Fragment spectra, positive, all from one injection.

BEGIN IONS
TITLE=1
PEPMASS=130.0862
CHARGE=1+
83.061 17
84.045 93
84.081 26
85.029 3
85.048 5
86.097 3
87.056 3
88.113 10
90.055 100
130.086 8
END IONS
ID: C6H12NO2+; most likely C6H11NO2 as [M+H]+. No structure assigned. Likely class: Carboxylic acids and derivatives. Elutes at 0.2 min.
Peak formulas, by exact mass: 84.045 C4H6NO+ loss of C2H6O; 84.081 C5H10N+ loss of CH2O2; 90.055 C3H8NO2+ loss of C3H4; 130.086 C6H12NO2+ precursor
Candidates for C6H11NO2 [M+H]+, with the chance of each: Pipecolic acid, O=C(O)C1CCCCN1 (0.35); 2-(prop-1-en-2-ylamino)propanoic acid, C=C(C)NC(C)C(=O)O (0.07); not listed (0.58)

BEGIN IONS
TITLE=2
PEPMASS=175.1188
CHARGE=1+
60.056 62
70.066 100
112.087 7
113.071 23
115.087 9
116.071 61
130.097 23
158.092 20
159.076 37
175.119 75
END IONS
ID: [M+H]+ of C6H14N4O2: Arginine, NC(N)=NCCCC(N)C(=O)O. Likely class: Carboxylic acids and derivatives. Elutes at 0.2 min.
Peak formulas, by exact mass: 70.066 C4H8N+ loss of C2H7N3O2; 112.087 C5H10N3+ loss of CH5NO2; 113.071 C5H9N2O+ loss of CH6N2O; 115.087 C5H11N2O+ loss of CH4N2O; 116.071 C5H10NO2+ (*CCCC(N)C(=O)O); 130.097 C5H12N3O+ loss of CH3NO; 158.092 C6H12N3O2+ loss of NH3; 175.119 C6H15N4O2+ precursor
Candidates for C6H14N4O2 [M+H]+, with the chance of each: Arginine, NC(N)=NCCCC(N)C(=O)O (0.93); not listed (0.07)

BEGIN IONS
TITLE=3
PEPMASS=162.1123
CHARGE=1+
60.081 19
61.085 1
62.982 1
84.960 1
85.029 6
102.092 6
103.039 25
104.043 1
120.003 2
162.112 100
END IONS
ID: Composition C7H16NO3+; not identified further. Elutes at 0.3 min.
Peak formulas, by exact mass: 60.081 C3H10N+ loss of C4H6O3; 85.029 C4H5O2+ loss of C3H11NO; 102.092 C5H12NO+ loss of C2H4O2; 103.039 C4H7O3+ loss of C3H9N; 162.112 C7H16NO3+ precursor

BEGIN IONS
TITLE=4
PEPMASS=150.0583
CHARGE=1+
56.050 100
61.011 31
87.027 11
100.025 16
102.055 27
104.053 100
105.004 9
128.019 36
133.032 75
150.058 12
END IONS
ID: Methionine, C5H11NO2S, [M+H]+, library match (level 2). SMILES CSCCC(N)C(=O)O. Class: Organic acids and derivatives / Carboxylic acids and derivatives. Elutes at 0.3 min.
Peak formulas, by exact mass: 56.050 C3H6N+ loss of C2H6O2S; 61.011 C2H5S+ loss of C3H7NO2; 87.027 C4H7S+ loss of CH5NO2; 102.055 C4H8NO2+ loss of CH4S; 104.053 C4H10NS+ loss of CH2O2; 133.032 C5H9O2S+ loss of NH3; 150.058 C5H12NO2S+ precursor

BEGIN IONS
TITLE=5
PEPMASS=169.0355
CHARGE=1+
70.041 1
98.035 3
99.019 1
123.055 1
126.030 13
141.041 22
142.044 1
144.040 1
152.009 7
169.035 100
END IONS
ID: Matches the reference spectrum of Uric acid. Formula C5H4N4O3, ion [M+H]+, structure O=c1[nH]c(=O)c2[nH]c(=O)[nH]c2[nH]1. Belongs to Organoheterocyclic compounds > Imidazopyrimidines. Elutes at 0.3 min.
Peak formulas, by exact mass: 98.035 C3H4N3O+ loss of C2HNO2; 99.019 C3H3N2O2+ loss of C2H2N2O; 126.030 C4H4N3O2+ loss of HNCO; 141.041 C4H5N4O2+ loss of CO; 169.035 C5H5N4O3+ precursor

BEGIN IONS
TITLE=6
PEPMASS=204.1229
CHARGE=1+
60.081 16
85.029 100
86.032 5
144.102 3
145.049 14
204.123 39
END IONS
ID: [M]+ of Acetylcarnitine (C9H18NO4); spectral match. CC(=O)OC(CC(=O)O)C[N+](C)(C)C Lipid shorthand: CAR 2:0. (Fatty Acyls). Elutes at 0.3 min.
Peak formulas, by exact mass: 60.081 C3H10N+ protonated trimethylamine; 85.029 C4H5O2+ acylcarnitine marker; 144.102 C7H14NO2+ loss of C2H4O2; 145.049 C6H9O4+ (*CC(CC(=O)O)OC(C)=O); 204.123 C9H18NO4+ precursor

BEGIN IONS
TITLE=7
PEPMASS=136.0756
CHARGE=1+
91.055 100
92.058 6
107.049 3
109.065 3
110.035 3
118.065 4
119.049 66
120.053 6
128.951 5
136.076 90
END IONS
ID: Composition C8H10NO+; not identified further. Possibly formed in the source. Elutes at 0.3 min.
Peak formulas, by exact mass: 91.055 C7H7+ loss of CH3NO; 119.049 C8H7O+ loss of NH3; 136.076 C8H10NO+ precursor

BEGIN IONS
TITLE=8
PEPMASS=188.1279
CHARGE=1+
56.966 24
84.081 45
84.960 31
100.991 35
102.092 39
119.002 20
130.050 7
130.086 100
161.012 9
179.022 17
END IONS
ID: C9H18NO3+; most likely C9H17NO3 as [M+H]+. No structure assigned. Likely class: Carboxylic acids and derivatives. Elutes at 0.3 min.
Peak formulas, by exact mass: 84.081 C5H10N+ loss of C4H8O3; 102.092 C5H12NO+ loss of C4H6O2; 130.050 C5H8NO3+ loss of C4H10; 130.086 C6H12NO2+ loss of C3H6O
Candidates for C9H17NO3 [M+H]+, with the chance of each: CC(=O)CC(C)NC(C)(C)C(=O)O (0.08); CCC(NC(C)CC(C)=O)C(=O)O (in silico) (0.07); 3-methyl-2-(3-oxobutylamino)butanoic acid, CC(=O)CCNC(C(=O)O)C(C)C (0.06); not listed (0.79)

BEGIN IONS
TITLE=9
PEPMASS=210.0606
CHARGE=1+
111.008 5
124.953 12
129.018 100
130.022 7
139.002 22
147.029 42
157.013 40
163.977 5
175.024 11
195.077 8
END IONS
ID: Citric acid, C6H8O7, [M+NH4]+, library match (level 2). SMILES O=C(O)CC(O)(CC(=O)O)C(=O)O. Class: Organic acids and derivatives > Carboxylic acids and derivatives. Elutes at 0.3 min.
Peak formulas, by exact mass: 111.008 C5H3O3+ loss of CH9NO4; 129.018 C5H5O4+ loss of CH7NO3; 147.029 C5H7O5+ loss of CH5NO2; 157.013 C6H5O5+ loss of 2 H2O + NH3; 175.024 C6H7O6+ loss of H2O + NH3

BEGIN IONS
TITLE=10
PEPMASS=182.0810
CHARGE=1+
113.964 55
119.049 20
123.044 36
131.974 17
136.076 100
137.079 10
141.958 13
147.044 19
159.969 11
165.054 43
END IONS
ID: [M+H]+ of C9H11NO3: Tyrosine, NC(Cc1ccc(O)cc1)C(=O)O. Likely class: Carboxylic acids and derivatives. Elutes at 0.4 min.
Peak formulas, by exact mass: 119.049 C8H7O+ loss of CH5NO2; 123.044 C7H7O2+ loss of C2H5NO; 136.076 C8H10NO+ tyrosine immonium; 147.044 C9H7O2+ loss of H2O + NH3; 165.054 C9H9O3+ loss of NH3
Candidates for C9H11NO3 [M+H]+, with the chance of each: Tyrosine, NC(Cc1ccc(O)cc1)C(=O)O (0.94); not listed (0.06)

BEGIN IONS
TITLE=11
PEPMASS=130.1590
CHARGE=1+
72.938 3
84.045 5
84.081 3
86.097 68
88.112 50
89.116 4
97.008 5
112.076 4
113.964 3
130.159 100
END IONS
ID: Composition C8H20N+; not identified further. Likely class: Organonitrogen compounds. Elutes at 0.4 min.
Peak formulas, by exact mass: 86.097 C5H12N+ loss of C3H8; 88.112 C5H14N+ loss of C3H6; 130.159 C8H20N+ precursor

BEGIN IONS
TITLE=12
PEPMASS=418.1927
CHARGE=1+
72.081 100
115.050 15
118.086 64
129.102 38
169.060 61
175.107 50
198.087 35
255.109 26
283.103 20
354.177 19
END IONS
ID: C16H28N5O8+; most likely C16H27N5O8 as [M+H]+. No structure assigned. Likely class: Polypeptides. Elutes at 0.4 min.
Peak formulas, by exact mass: 72.081 C4H10N+; 115.050 C4H7N2O2+; 118.086 C5H12NO2+; 129.102 C6H13N2O+; 169.060 C7H9N2O3+; 175.107 C7H15N2O3+; 198.087 C8H12N3O3+; 255.109 C10H15N4O4+ loss of C6H13NO4; 354.177 C15H24N5O5+ loss of CH2O2 + H2O
Candidates for C16H27N5O8 [M+H]+, with the chance of each: CC(C)C(NC(=O)CNC(=O)CNC(=O)CNC(=O)C(N)CCC(=O)O)C(=O)O (in silico) (0.21); not listed (0.79)

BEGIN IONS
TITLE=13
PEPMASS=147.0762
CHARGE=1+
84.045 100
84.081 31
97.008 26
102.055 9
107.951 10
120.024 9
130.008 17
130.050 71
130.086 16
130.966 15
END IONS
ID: [M+H]+ of C5H10N2O3: Glutamine, NC(=O)CCC(N)C(=O)O. Likely class: Carboxylic acids and derivatives. Elutes at 0.4 min.
Peak formulas, by exact mass: 84.045 C4H6NO+ loss of CH5NO2; 102.055 C4H8NO2+ loss of CH3NO; 130.050 C5H8NO3+ loss of NH3
Candidates for C5H10N2O3 [M+H]+, with the chance of each: Glutamine, NC(=O)CCC(N)C(=O)O (0.94); not listed (0.06)

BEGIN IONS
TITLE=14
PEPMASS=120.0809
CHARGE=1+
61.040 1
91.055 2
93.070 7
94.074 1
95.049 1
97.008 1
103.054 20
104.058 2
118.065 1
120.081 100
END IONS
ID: Composition C8H10N+; not identified further. Elutes at 0.5 min.
Peak formulas, by exact mass: 91.055 C7H7+ loss of CH3N; 93.070 C7H9+ loss of HCN; 103.054 C8H7+ loss of NH3; 120.081 C8H10N+ precursor

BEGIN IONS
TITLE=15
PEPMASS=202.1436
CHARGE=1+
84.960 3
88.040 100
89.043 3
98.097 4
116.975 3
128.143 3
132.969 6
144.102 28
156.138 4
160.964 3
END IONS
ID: C10H20NO3+; most likely C10H19NO3 as [M+H]+. No structure assigned. Likely class: Carboxylic acids and derivatives. Elutes at 0.5 min.
Peak formulas, by exact mass: 88.040 C3H6NO2+ loss of C7H14O; 98.097 C6H12N+ loss of C4H8O3; 144.102 C7H14NO2+ loss of C3H6O; 156.138 C9H18NO+ loss of CH2O2
Candidates for C10H19NO3 [M+H]+, with the chance of each: CC(=O)CCNC(CC(C)C)C(=O)O (in silico) (0.21); not listed (0.79)

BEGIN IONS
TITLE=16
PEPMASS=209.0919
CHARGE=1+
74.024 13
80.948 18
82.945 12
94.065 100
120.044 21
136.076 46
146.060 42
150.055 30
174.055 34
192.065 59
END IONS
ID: C10H12N2O3, [M+H]+: Kynurenine or an isomer (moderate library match). Nc1ccccc1C(=O)CC(N)C(=O)O. (Organooxygen compounds). Elutes at 0.5 min.
Peak formulas, by exact mass: 74.024 C2H4NO2+ loss of C8H9NO; 94.065 C6H8N+ loss of C4H5NO3; 120.044 C7H6NO+ loss of C3H7NO2; 136.076 C8H10NO+ loss of C2H3NO2; 146.060 C9H8NO+ loss of CH5NO2; 150.055 C8H8NO2+ loss of C2H5NO; 174.055 C10H8NO2+ loss of H2O + NH3; 192.065 C10H10NO3+ loss of NH3

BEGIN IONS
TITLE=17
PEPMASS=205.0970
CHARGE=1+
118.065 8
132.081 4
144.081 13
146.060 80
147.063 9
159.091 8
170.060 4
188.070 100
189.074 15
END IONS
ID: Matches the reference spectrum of Tryptophan. Formula C11H12N2O2, ion [M+H]+, structure NC(Cc1c[nH]c2ccccc12)C(=O)O. The isomer O=C(O)CNCc1c[nH]c2ccccc12 fits about as well. Compound class: Organoheterocyclic compounds > Indoles and derivatives. Elutes at 1.0 min.
Peak formulas, by exact mass: 118.065 C8H8N+ loss of C3H5NO2; 132.081 C9H10N+ loss of C2H3NO2; 144.081 C10H10N+ loss of CH3NO2; 146.060 C9H8NO+ loss of C2H5NO; 159.091 C10H11N2+ loss of CH2O2; 170.060 C11H8NO+ loss of H2O + NH3; 188.070 C11H10NO2+ loss of NH3

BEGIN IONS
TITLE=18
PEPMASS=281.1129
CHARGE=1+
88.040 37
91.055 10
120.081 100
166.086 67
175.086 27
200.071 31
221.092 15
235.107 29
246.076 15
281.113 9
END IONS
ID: C13H16N2O5, seen as [M+H]+. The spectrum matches Asp-Phe, NC(CC(=O)O)C(O)=NC(Cc1ccccc1)C(=O)O (MSI level 2). Belongs to Organic acids and derivatives / Carboxylic acids and derivatives. Elutes at 1.1 min.
Peak formulas, by exact mass: 88.040 C3H6NO2+ loss of C10H11NO3; 91.055 C7H7+ benzyl/tropylium; 120.081 C8H10N+ phenylalanine immonium; 166.086 C9H12NO2+ loss of C4H5NO3; 175.086 C10H11N2O+ loss of C3H6O4; 200.071 C12H10NO2+ loss of CH7NO3; 221.092 C11H13N2O3+ (*C(N)C(O)=NC(Cc1ccccc1)C(=O)O); 235.107 C12H15N2O3+ loss of CH2O2; 246.076 C13H12NO4+ loss of H2O + NH3; 281.113 C13H17N2O5+ precursor

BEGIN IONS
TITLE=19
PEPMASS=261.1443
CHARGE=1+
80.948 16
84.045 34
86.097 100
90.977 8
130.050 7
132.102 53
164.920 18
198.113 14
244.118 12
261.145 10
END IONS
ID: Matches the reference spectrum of gamma-Glutamylleucine. Formula C11H20N2O5, ion [M+H]+, structure O=C(O)C(N)CCC(O)=NC(CC(C)C)C(=O)O. Stereochemistry is not determined. (Organic acids and derivatives > Carboxylic acids and derivatives). Elutes at 1.1 min.
Peak formulas, by exact mass: 84.045 C4H6NO+ loss of C7H15NO4; 86.097 C5H12N+ loss of C6H9NO5; 130.050 C5H8NO3+ loss of C6H13NO2; 132.102 C6H14NO2+ loss of C5H7NO3; 198.113 C10H16NO3+ loss of CH5NO2; 244.118 C11H18NO5+ loss of NH3; 261.145 C11H21N2O5+ precursor

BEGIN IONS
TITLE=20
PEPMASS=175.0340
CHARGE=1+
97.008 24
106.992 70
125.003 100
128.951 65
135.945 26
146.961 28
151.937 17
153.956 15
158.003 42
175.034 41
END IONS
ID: No annotation. Elutes at 1.3 min.

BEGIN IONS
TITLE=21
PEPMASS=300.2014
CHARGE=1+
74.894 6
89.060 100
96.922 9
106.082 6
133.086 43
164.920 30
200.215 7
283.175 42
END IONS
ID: [M+NH4]+ of C12H26O7: Hexaethylene glycol, OCCOCCOCCOCCOCCOCCO. Likely class: Organooxygen compounds. Elutes at 1.9 min.
Peak formulas, by exact mass: 89.060 C4H9O2+ (*CCOCCO); 133.086 C6H13O3+ (*CCOCCOCCO); 283.175 C12H27O7+ loss of NH3
Candidates for C12H26O7 [M+NH4]+, with the chance of each: Hexaethylene glycol, OCCOCCOCCOCCOCCOCCO (0.96); not listed (0.04)

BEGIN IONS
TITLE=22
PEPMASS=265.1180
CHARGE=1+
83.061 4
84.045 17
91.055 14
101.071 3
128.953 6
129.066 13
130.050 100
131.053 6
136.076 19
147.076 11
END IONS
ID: [M+H]+ of Phenylacetylglutamine (C13H16N2O4); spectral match. NC(=O)CCC(NC(=O)Cc1ccccc1)C(=O)O. Compound class: Organic acids and derivatives / Carboxylic acids and derivatives. Elutes at 1.9 min.
Peak formulas, by exact mass: 83.061 C4H7N2+ loss of C9H10O4; 84.045 C4H6NO+ loss of C9H11NO3; 91.055 C7H7+ benzyl/tropylium; 101.071 C4H9N2O+ loss of C9H8O3; 129.066 C5H9N2O2+ loss of C8H8O2; 130.050 C5H8NO3+ (*C(CCC(N)=O)C(=O)O); 136.076 C8H10NO+ (*NC(=O)Cc1ccccc1); 147.076 C5H11N2O3+ (*NC(CCC(N)=O)C(=O)O)

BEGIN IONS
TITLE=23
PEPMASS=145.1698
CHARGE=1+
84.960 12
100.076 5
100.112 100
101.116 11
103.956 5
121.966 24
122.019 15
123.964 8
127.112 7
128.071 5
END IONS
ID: C8H21N2+; most likely C8H20N2 as [M+H]+. No structure assigned. Likely class: Organonitrogen compounds. Elutes at 2.3 min.
Peak formulas, by exact mass: 100.112 C6H14N+ loss of C2H7N
Candidates for C8H20N2 [M+H]+, with the chance of each: N,N'-diethylbutane-1,4-diamine, CCNCCCCNCC (0.28); not listed (0.72)

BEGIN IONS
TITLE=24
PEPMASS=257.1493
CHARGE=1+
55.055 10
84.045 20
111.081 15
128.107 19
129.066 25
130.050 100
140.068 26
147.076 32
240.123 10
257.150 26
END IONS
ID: C12H21N2O4+; most likely C12H20N2O4 as [M+H]+. No structure assigned. Likely class: Carboxylic acids and derivatives. Elutes at 2.6 min.
Peak formulas, by exact mass: 55.055 C4H7+; 84.045 C4H6NO+ loss of C8H15NO3; 111.081 C7H11O+ loss of C5H10N2O3; 128.107 C7H14NO+ loss of C5H7NO3; 129.066 C5H9N2O2+ loss of C7H12O2; 130.050 C5H8NO3+ loss of C7H13NO; 147.076 C5H11N2O3+ loss of C7H10O; 240.123 C12H18NO4+ loss of NH3; 257.150 C12H21N2O4+ precursor
Candidates for C12H20N2O4 [M+H]+, with the chance of each: N(2)-[(2E)-3-methylhex-2-enoyl]-glutamine, CCCC(C)=CC(=O)NC(CCC(N)=O)C(=O)O (0.17); 5-amino-2-(hept-2-enoylamino)-5-oxopentanoic acid, CCCCC=CC(=O)NC(CCC(N)=O)C(=O)O (in silico) (0.06); not listed (0.77)

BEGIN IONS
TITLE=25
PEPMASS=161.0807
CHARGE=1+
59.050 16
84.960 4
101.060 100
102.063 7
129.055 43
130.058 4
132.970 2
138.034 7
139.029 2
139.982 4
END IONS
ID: C7H13O4+; most likely C7H12O4 as [M+H]+. No structure assigned. Elutes at 2.7 min.
Peak formulas, by exact mass: 59.050 C3H7O+ loss of C4H6O3; 101.060 C5H9O2+ loss of C2H4O2; 129.055 C6H9O3+ loss of CH4O
Candidates for C7H12O4 [M+H]+, with the chance of each: Dimethyl glutarate, COC(=O)CCCC(=O)OC (0.37); Methyl hexanedioate, COC(=O)CCCCC(=O)O (0.04); dimethyl 2-methylbutanedioate, COC(=O)CC(C)C(=O)OC (0.03); not listed (0.56)

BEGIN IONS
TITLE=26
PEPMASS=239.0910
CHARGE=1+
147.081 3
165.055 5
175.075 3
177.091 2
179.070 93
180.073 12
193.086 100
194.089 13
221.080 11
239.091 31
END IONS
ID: C12H15O5+; most likely C12H14O5 as [M+H]+. No structure assigned. Elutes at 2.8 min.
Peak formulas, by exact mass: 165.055 C9H9O3+ loss of C3H6O2; 179.070 C10H11O3+ loss of C2H4O2; 193.086 C11H13O3+ loss of CH2O2; 221.080 C12H13O4+ loss of H2O; 239.091 C12H15O5+ precursor
Candidates for C12H14O5 [M+H]+, with the chance of each: 3-carboxy-4-methyl-5-propylene-2-furanpropanoic acid, CC=Cc1oc(CCC(=O)O)c(C(=O)O)c1C (0.40); 3,4-dimethyl-5-carboxyethyl-2-furanacrylic acid, Cc1c(C=CC(=O)O)oc(CCC(=O)O)c1C (0.05); not listed (0.55)

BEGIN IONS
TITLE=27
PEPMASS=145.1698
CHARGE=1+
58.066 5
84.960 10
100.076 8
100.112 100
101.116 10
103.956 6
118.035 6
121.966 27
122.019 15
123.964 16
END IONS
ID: C8H21N2+; most likely C8H20N2 as [M+H]+. No structure assigned. Likely class: Organonitrogen compounds. Elutes at 2.8 min.
Peak formulas, by exact mass: 58.066 C3H8N+ loss of C5H13N; 100.112 C6H14N+ loss of C2H7N
Candidates for C8H20N2 [M+H]+, with the chance of each: N,N'-diethylbutane-1,4-diamine, CCNCCCCNCC (0.28); not listed (0.72)

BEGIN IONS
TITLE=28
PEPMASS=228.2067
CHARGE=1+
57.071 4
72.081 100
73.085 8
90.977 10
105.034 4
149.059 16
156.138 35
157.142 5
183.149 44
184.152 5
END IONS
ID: Composition C12H26N3O+; not identified further. Elutes at 3.2 min.
Peak formulas, by exact mass: 57.071 C4H9+ loss of C8H17N3O; 72.081 C4H10N+ loss of C8H16N2O; 105.034 C7H5O+ loss of C5H21N3; 156.138 C9H18NO+ loss of C3H8N2; 183.149 C10H19N2O+ loss of C2H7N

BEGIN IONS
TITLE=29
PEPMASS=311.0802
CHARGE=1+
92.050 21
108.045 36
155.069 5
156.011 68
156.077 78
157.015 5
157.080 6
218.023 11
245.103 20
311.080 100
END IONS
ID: C12H14N4O4S, seen as [M+H]+. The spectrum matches Sulfadimethoxine, COc1cc(NS(=O)(=O)c2ccc(N)cc2)nc(OC)n1 (MSI level 2). The spectrum does not separate it from Sulfadoxine (COc1ncnc(NS(=O)(=O)c2ccc(N)cc2)c1OC). Compound class: Benzene and substituted derivatives. Elutes at 3.4 min.
Peak formulas, by exact mass: 92.050 C6H6N+; 108.045 C6H6NO+; 156.011 C6H6NO2S+ loss of C6H9N3O2; 156.077 C6H10N3O2+ loss of C6H5NO2S; 218.023 C6H8N3O4S+ loss of C6H7N; 245.103 C12H13N4O2+ loss of H2O2S; 311.080 C12H15N4O4S+ precursor

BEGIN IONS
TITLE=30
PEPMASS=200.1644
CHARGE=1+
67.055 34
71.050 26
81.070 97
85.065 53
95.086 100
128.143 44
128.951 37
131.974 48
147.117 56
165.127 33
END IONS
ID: Composition C11H22NO2+; not identified further. Elutes at 3.4 min.
Peak formulas, by exact mass: 67.055 C5H7+ loss of C6H15NO2; 71.050 C4H7O+ loss of C7H15NO; 81.070 C6H9+ loss of C5H13NO2; 85.065 C5H9O+ loss of C6H13NO; 95.086 C7H11+ loss of C4H11NO2; 147.117 C11H15+ loss of 2 H2O + NH3; 165.127 C11H17O+ loss of H2O + NH3

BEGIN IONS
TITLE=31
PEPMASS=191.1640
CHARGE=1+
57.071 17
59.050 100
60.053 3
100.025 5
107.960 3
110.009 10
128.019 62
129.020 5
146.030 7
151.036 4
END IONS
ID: C10H23O3+; most likely C10H22O3 as [M+H]+. No structure assigned. Likely class: Organooxygen compounds. Elutes at 3.6 min.
Peak formulas, by exact mass: 57.071 C4H9+ loss of C6H14O3; 59.050 C3H7O+ loss of C7H16O2
Candidates for C10H22O3 [M+H]+, with the chance of each: 1-(1-butoxypropan-2-yloxy)propan-2-ol, CCCCOCC(C)OCC(C)O (0.27); 2-(2-butoxypropoxy)propan-1-ol, CCCCOC(C)COC(C)CO (0.05); 3-(3-butoxypropoxy)propan-1-ol, CCCCOCCCOCCCO (in silico) (0.03); 1-(2-butoxypropoxy)propan-2-ol, CCCCOC(C)COCC(C)O (0.03); not listed (0.62)

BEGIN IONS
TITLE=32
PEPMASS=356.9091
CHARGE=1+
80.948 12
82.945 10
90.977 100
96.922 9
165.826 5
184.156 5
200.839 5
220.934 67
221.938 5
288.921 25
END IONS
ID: Unknown. Elutes at 3.6 min.

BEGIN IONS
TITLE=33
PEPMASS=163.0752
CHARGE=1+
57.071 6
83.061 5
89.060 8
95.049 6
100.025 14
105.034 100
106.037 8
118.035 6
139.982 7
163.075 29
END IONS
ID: Composition C10H11O2+; not identified further. Elutes at 3.8 min.
Peak formulas, by exact mass: 95.049 C6H7O+ loss of C4H4O; 105.034 C7H5O+ loss of C3H6O; 163.075 C10H11O2+ precursor
Candidates, with the chance of each: 3-hydroxypropyl benzoate, O=C(OCCCO)c1ccccc1 as [M+H-H2O]+ (0.05); Benzoylacetone, CC(=O)CC(=O)c1ccccc1 as [M+H]+ (0.05); Allyl benzoate, C=CCOC(=O)c1ccccc1 as [M+H]+ (0.04); not listed (0.86)

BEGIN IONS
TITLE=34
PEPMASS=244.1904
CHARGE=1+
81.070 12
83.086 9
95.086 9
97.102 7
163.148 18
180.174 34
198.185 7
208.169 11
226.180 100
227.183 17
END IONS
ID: C13H26NO3+; most likely C13H25NO3 as [M+H]+. No structure assigned. Likely class: Fatty Acyls. Elutes at 3.8 min.
Peak formulas, by exact mass: 81.070 C6H9+ loss of C7H17NO3; 83.086 C6H11+ loss of C7H15NO3; 95.086 C7H11+ loss of C6H15NO3; 97.102 C7H13+ loss of C6H13NO3; 163.148 C12H19+ loss of CH7NO3; 180.174 C12H22N+ loss of CH2O2 + H2O; 198.185 C12H24NO+ loss of CH2O2; 208.169 C13H22NO+ loss of 2 H2O; 226.180 C13H24NO2+ loss of H2O
Candidates for C13H25NO3 [M+H]+, with the chance of each: 13-amino-13-oxotridecanoic acid, NC(=O)CCCCCCCCCCCC(=O)O (in silico) (0.21); not listed (0.79)

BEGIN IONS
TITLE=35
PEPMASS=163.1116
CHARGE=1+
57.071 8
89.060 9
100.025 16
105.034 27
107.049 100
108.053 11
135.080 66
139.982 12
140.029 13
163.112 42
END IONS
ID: Composition C11H15O+; not identified further. Elutes at 3.9 min.
Peak formulas, by exact mass: 57.071 C4H9+ loss of C7H6O; 105.034 C7H5O+ loss of C4H10; 107.049 C7H7O+ loss of C4H8; 135.080 C9H11O+ loss of C2H4; 163.112 C11H15O+ precursor
Candidates for C11H16O2 [M+H-H2O]+, with the chance of each: 1-(4-ethoxyphenyl)propan-1-ol, CCOc1ccc(C(O)CC)cc1 (0.18); not listed (0.82)

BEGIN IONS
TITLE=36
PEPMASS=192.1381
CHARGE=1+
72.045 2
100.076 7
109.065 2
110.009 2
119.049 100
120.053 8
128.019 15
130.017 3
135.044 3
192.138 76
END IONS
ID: Composition C12H18NO+; not identified further. Likely class: Benzene and substituted derivatives. Elutes at 3.9 min.
Peak formulas, by exact mass: 100.076 C5H10NO+ loss of C7H8; 119.049 C8H7O+ loss of C4H11N; 192.138 C12H18NO+ precursor

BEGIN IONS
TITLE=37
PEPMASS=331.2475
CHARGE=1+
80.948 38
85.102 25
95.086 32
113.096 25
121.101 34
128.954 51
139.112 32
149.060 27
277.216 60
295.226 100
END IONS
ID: C18H35O5+; most likely C18H34O5 as [M+H]+. No structure assigned. Elutes at 4.1 min.
Peak formulas, by exact mass: 85.102 C6H13+; 95.086 C7H11+; 113.096 C7H13O+; 121.101 C9H13+; 139.112 C9H15O+ loss of C9H20O4; 149.060 C9H9O2+ loss of C9H26O3; 277.216 C18H29O2+ loss of 3 H2O; 295.226 C18H31O3+ loss of 2 H2O

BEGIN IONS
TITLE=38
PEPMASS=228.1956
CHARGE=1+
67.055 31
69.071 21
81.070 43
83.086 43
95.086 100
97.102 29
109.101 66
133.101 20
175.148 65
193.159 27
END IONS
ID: Composition C13H26NO2+; not identified further. Likely class: Fatty Acyls. Elutes at 4.1 min.
Peak formulas, by exact mass: 67.055 C5H7+ loss of C8H19NO2; 69.071 C5H9+ loss of C8H17NO2; 81.070 C6H9+ loss of C7H17NO2; 83.086 C6H11+ loss of C7H15NO2; 95.086 C7H11+ loss of C6H15NO2; 97.102 C7H13+ loss of C6H13NO2; 109.101 C8H13+ loss of C5H13NO2; 133.101 C10H13+ loss of C3H13NO2; 175.148 C13H19+ loss of 2 H2O + NH3; 193.159 C13H21O+ loss of H2O + NH3

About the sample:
Species: Homo sapiens
MS platform: Q Exactive
Run details: material: blood plasma
Dataset: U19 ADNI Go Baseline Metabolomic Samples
Tags: plasma
Accession: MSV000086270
